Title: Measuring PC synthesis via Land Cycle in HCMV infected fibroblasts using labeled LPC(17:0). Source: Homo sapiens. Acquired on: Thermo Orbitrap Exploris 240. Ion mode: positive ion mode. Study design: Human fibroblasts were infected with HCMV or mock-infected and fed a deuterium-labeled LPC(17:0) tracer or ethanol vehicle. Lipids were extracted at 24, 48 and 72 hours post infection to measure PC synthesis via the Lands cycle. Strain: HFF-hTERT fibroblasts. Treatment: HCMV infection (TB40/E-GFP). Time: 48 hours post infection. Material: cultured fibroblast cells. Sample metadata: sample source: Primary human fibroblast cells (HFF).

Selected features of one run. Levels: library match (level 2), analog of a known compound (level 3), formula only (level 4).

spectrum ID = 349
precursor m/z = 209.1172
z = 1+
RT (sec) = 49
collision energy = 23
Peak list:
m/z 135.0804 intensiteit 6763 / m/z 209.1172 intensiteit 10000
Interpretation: Composition C12H17O3+; not identified further. (p = 0.99).
Peak assignments: 135.0804 = C9H11O+; 209.1172 = precursor
Structure candidates for C12H16O3 [M+H]+, most likely first: ethyl 2-(4-methoxyphenyl)propanoate, CCOC(=O)C(C)c1ccc(OC)cc1, p=0.10; other, p=0.90

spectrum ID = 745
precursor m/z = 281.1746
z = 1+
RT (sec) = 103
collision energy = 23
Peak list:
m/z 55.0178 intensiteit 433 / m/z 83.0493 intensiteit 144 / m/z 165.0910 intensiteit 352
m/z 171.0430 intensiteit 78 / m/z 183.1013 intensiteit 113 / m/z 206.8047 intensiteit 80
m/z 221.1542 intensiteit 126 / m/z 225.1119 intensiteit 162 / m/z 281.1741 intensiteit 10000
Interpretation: Ion formula probably C16H25O4+. (p = 0.68).
Peak assignments: 55.0178 = C3H3O+; 83.0493 = C5H7O+; 165.0910 = C10H13O2+; 183.1013 = C10H15O3+; 221.1542 = C14H21O2+; 225.1119 = C12H17O4+; 281.1741 = precursor

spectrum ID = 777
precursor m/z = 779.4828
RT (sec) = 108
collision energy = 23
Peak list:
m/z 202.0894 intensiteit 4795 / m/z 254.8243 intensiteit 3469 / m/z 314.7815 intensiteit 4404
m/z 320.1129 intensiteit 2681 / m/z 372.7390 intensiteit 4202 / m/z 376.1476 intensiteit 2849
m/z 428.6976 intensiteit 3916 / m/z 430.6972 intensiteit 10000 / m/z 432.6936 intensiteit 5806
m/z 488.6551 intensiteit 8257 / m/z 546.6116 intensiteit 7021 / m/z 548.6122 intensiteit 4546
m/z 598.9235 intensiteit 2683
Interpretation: Unknown.

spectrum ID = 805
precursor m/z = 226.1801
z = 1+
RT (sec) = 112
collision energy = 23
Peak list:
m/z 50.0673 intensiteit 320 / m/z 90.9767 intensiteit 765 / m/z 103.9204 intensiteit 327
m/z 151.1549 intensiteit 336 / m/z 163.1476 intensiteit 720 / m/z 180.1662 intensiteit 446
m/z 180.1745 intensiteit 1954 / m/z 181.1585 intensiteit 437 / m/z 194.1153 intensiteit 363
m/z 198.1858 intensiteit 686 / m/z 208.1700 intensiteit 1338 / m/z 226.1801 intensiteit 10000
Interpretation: Composition C13H24NO2+; not identified further. (p = 0.92).
Peak assignments: 163.1476 = C12H19+; 180.1745 = C12H22N+; 181.1585 = C12H21O+; 198.1858 = C12H24NO+; 208.1700 = C13H22NO+; 226.1801 = precursor

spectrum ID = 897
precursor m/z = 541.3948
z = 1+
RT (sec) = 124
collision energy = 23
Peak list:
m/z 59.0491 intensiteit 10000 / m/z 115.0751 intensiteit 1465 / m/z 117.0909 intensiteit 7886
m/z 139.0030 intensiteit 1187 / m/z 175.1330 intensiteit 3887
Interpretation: [M+H]+ of C27H56O10: PPG (9), CC(O)COC(C)COC(C)COC(C)COC(C)COC(C)COC(C)COC(C)COC(C)CO. Likely class: Organooxygen compounds. (p = 0.92).
Peak assignments: 59.0491 = C3H7O+; 115.0751 = C6H11O2+; 117.0909 = C6H13O2+; 175.1330 = C9H19O3+
Structure candidates for C27H56O10 [M+H]+, most likely first: PPG (9), CC(O)COC(C)COC(C)COC(C)COC(C)COC(C)COC(C)COC(C)COC(C)CO, p=0.92; other, p=0.08

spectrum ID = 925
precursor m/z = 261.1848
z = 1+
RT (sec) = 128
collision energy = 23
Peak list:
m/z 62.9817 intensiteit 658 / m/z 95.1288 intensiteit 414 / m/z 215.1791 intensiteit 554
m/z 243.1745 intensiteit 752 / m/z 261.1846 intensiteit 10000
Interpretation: Composition C17H25O2+; not identified further. (p = 0.99).
Peak assignments: 215.1791 = C16H23+; 243.1745 = C17H23O+; 261.1846 = precursor
Structure candidates for C17H24O2 [M+H]+, most likely first: CC12CC3C4CC5(C)CC3C(C1)C(C(=O)O)(C5)C4C2, p=0.09; CC(C)C1CC2CC1C1C3CC(C4C(=O)OCC34)C21, p=0.05; other, p=0.86

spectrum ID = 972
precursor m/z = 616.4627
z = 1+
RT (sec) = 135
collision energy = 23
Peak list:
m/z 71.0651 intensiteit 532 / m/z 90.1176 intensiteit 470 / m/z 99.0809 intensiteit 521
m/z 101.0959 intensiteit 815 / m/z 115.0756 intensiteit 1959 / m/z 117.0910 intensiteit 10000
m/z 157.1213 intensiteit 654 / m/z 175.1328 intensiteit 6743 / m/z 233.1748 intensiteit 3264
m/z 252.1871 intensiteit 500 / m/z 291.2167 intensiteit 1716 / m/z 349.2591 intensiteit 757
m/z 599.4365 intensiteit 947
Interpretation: [M+NH4]+ of C30H62O11: PPG (10), CC(O)COC(C)COC(C)COC(C)COC(C)COC(C)COC(C)COC(C)COC(C)COC(C)CO, or an isomer much like it. Likely class: Organooxygen compounds. (p = 0.94).
Peak assignments: 99.0809 = C6H11O+; 101.0959 = C6H13O+; 115.0756 = C6H11O2+; 117.0910 = C6H13O2+; 157.1213 = C9H17O2+; 175.1328 = C9H19O3+; 233.1748 = C12H25O4+; 291.2167 = C15H31O5+; 599.4365 = C30H63O11+
Structure candidates for C30H62O11 [M+NH4]+, most likely first: PPG (10), CC(O)COC(C)COC(C)COC(C)COC(C)COC(C)COC(C)COC(C)COC(C)COC(C)CO, p=0.47; CC(O)COC(C)COC(C)COC(C)COC(C)COCC(C)OCC(C)OCC(C)OCC(C)OCC(C)O, p=0.10; other, p=0.43

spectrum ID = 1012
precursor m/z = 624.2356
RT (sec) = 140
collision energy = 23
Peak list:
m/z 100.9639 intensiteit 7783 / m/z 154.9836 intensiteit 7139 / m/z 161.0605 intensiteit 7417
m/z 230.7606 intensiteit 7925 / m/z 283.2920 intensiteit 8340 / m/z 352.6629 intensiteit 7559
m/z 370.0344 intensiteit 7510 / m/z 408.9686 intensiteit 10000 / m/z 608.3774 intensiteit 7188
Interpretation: No confident match or formula.

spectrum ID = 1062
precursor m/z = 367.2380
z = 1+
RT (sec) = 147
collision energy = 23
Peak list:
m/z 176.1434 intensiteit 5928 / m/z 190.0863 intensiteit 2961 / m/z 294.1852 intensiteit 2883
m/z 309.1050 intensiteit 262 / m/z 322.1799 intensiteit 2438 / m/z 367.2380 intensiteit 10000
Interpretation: C23H30N2O2, seen as [M+H]+. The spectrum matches 2-Benzyl-2-dimethylamino-1-(4-morpholinophenyl)-1-butanone, CCC(Cc1ccccc1)(C(=O)c1ccc(N2CCOCC2)cc1)N(C)C (MSI level 2).
Peak assignments: 176.1434 = C12H18N+; 190.0863 = C11H12NO2+; 294.1852 = C20H24NO+; 322.1799 = C21H24NO2+; 367.2380 = precursor

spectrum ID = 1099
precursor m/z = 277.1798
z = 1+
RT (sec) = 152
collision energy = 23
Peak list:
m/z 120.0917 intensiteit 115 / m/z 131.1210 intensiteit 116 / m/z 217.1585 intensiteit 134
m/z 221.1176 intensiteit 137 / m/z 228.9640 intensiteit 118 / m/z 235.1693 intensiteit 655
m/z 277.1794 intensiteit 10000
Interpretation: Composition C17H25O3+; not identified further. (p = 0.91).
Peak assignments: 217.1585 = C15H21O+; 221.1176 = C13H17O3+; 235.1693 = C15H23O2+; 277.1794 = precursor
Structure candidates for C17H24O3 [M+H]+, most likely first: CC(=O)OC1CC(C)C2C3C1C2(C)C=CC(=O)C3(C)C, p=0.14; CC(=O)OC1C(=O)C(=C(C)C)CC2(C)C1=CCCC2C, p=0.03; other, p=0.83

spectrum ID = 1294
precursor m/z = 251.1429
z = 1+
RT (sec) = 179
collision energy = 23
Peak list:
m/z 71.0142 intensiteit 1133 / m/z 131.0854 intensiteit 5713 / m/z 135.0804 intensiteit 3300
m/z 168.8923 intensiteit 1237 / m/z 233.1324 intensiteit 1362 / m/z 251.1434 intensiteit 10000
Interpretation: Composition C18H19O+; not identified further. (p = 0.96).
Peak assignments: 131.0854 = C10H11+; 135.0804 = C9H11O+; 233.1324 = C18H17+; 251.1434 = precursor

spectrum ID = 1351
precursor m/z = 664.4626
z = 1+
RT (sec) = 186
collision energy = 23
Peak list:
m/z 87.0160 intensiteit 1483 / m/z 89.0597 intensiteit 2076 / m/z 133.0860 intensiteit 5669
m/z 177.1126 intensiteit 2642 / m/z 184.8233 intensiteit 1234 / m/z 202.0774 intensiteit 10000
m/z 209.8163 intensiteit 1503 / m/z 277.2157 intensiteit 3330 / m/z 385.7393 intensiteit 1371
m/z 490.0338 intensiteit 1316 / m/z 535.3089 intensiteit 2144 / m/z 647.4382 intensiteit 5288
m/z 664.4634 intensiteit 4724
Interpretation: C34H66NO11+; most likely C34H62O11 as [M+NH4]+. No structure assigned. (p = 0.93).
Peak assignments: 89.0597 = C4H9O2+; 133.0860 = C6H13O3+; 177.1126 = C8H17O4+; 202.0774 = C16H10+•; 277.2157 = C18H29O2+; 647.4382 = C34H63O11+; 664.4634 = precursor
Structure candidates for C34H62O11 [M+NH4]+, most likely first: Oxtoxynol-10, CC(C)(C)CC(C)(C)c1ccc(OCCOCCOCCOCCOCCOCCOCCOCCOCCOCCO)cc1, p=0.50; CCCCCC(C)(C)c1ccc(OCCOCCOCCOCCOCCOCCOCCOCCOCCOCCO)cc1, p=0.04; other, p=0.46

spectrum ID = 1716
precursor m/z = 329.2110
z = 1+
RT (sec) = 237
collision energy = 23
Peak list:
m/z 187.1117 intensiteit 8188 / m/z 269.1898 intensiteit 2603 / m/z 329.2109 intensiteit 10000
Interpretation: Composition C21H29O3+; not identified further. (p = 1.00).
Peak assignments: 187.1117 = C13H15O+; 269.1898 = C19H25O+; 329.2109 = precursor

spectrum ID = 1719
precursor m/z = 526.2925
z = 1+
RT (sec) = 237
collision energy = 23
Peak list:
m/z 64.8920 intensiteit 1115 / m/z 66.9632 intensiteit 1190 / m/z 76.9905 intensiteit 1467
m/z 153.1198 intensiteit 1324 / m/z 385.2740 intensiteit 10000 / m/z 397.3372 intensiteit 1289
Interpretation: LPE 22:6, C27H44NO7P, [M+H]+; lysophosphatidylethanolamine by its class-specific fragments.
Peak assignments: 385.2740 = C25H37O3+

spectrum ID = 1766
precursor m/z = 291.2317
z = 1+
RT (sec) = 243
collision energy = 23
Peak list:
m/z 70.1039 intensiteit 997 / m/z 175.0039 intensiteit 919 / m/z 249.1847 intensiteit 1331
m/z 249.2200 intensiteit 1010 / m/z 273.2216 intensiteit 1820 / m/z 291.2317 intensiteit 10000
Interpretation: Composition C19H31O2+; not identified further. (p = 1.00).
Peak assignments: 249.1847 = C16H25O2+; 273.2216 = C19H29O+; 291.2317 = precursor
Structure candidates for C19H30O2 [M+H]+, most likely first: Dihydrotestosterone, CC12CCC3C(CCC4CC(=O)CCC43C)C1CCC2O, p=0.34; other, p=0.66

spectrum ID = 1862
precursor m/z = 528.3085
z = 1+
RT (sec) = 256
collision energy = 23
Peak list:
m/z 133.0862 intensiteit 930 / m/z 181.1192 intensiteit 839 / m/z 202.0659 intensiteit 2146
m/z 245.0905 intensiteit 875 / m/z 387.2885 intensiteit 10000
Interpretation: Fragments are those of a lysophosphatidylethanolamine. Mass fits LPE 22:5, C27H46NO7P, as [M+H]+.
Peak assignments: 202.0659 = C15H8N+; 387.2885 = C25H39O3+

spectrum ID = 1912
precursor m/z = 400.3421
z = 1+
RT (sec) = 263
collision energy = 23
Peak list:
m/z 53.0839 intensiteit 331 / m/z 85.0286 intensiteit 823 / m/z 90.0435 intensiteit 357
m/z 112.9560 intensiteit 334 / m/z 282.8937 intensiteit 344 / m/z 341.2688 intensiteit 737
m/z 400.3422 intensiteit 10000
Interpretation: Composition C23H46NO4+; not identified further. (p = 1.00).
Peak assignments: 85.0286 = C4H5O2+; 341.2688 = C20H37O4+; 400.3422 = precursor

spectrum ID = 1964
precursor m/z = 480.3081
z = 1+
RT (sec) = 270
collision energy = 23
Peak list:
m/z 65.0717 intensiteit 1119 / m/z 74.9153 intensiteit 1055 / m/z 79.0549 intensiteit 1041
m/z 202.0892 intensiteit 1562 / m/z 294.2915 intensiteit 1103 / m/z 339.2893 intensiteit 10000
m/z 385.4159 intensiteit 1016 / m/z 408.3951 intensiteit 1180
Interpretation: LPE 18:1, C23H46NO7P, [M+H]+; lysophosphatidylethanolamine by its class-specific fragments. The chain is known only by its carbons and double bonds.
Peak assignments: 79.0549 = C6H7+; 339.2893 = C21H39O3+

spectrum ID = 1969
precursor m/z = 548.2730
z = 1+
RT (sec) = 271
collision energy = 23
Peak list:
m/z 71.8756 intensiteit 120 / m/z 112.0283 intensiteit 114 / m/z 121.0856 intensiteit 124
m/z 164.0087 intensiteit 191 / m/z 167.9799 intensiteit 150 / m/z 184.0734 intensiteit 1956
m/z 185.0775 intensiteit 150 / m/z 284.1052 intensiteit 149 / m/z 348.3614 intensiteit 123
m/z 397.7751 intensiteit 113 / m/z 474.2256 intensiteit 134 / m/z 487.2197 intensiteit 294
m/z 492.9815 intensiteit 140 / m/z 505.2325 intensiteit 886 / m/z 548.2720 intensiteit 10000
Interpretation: Composition C27H44NNaO7P+; not identified further. (p = 0.97).
Peak assignments: 121.0856 = C5H13O3+; 164.0087 = C2H8NNaO4P+; 505.2325 = C25H39NaO7P+; 548.2720 = precursor

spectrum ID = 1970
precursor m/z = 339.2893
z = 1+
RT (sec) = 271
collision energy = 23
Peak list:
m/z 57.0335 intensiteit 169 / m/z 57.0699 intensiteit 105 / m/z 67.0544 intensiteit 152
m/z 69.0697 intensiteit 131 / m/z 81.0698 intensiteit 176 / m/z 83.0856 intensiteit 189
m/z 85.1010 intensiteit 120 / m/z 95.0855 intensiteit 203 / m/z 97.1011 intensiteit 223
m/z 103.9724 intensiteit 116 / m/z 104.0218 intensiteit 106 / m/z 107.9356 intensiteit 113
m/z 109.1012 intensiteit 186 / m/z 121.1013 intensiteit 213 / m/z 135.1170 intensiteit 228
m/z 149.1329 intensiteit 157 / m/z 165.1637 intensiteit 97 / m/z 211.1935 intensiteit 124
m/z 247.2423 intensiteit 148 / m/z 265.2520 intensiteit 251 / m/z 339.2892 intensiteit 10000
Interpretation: Composition C21H39O3+; not identified further. (p = 0.99).
Peak assignments: 57.0335 = C3H5O+; 57.0699 = C4H9+; 67.0544 = C5H7+; 69.0697 = C5H9+; 81.0698 = C6H9+; 83.0856 = C6H11+; 85.1010 = C6H13+; 95.0855 = C7H11+; 97.1011 = C7H13+; 109.1012 = C8H13+; 121.1013 = C9H13+; 135.1170 = C10H15+; 149.1329 = C11H17+; 165.1637 = C12H21+; 247.2423 = C18H31+; 265.2520 = C18H33O+; 339.2892 = precursor

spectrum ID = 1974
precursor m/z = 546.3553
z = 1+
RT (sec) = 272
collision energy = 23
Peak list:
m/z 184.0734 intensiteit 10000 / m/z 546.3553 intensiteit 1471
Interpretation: Composition C28H53NO7P+; not identified further. (p = 0.99).
Peak assignments: 184.0734 = C5H15NO4P+; 546.3553 = precursor

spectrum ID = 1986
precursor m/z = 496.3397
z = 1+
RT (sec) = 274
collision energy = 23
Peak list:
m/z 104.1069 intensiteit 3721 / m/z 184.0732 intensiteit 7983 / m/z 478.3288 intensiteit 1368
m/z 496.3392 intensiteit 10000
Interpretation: Composition C24H51NO7P+; not identified further. (p = 0.99).
Peak assignments: 104.1069 = C5H14NO+; 184.0732 = C5H15NO4P+; 478.3288 = C24H49NO6P+; 496.3392 = precursor

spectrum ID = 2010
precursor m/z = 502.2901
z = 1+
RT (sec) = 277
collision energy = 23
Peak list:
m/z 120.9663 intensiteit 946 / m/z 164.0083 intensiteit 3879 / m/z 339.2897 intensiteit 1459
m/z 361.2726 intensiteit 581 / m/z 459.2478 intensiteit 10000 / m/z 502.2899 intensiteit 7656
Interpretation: [M+Na]+ of C23H46NO7P. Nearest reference: LPE 18:1; the fit is partial. The chain is known only by its carbons and double bonds.
Peak assignments: 164.0083 = C2H8NNaO4P+; 339.2897 = C21H39O3+; 459.2478 = C21H41NaO7P+; 502.2899 = precursor

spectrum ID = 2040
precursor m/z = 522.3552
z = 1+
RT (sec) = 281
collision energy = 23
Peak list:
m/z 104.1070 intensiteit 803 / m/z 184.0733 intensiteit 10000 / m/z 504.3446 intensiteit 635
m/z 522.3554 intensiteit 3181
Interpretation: Composition C26H53NO7P+; not identified further. (p = 1.00).
Peak assignments: 104.1070 = C5H14NO+; 184.0733 = C5H15NO4P+; 504.3446 = C26H51NO6P+; 522.3554 = precursor

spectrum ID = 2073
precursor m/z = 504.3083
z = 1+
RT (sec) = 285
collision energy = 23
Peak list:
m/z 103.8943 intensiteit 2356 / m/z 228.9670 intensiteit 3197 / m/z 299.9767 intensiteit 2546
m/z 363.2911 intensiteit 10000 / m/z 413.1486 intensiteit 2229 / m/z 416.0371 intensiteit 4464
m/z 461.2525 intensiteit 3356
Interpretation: lysophosphatidylethanolamine; LPE 20:3; C25H46NO7P; [M+H]+.
Peak assignments: 461.2525 = C22H40NO7P+•
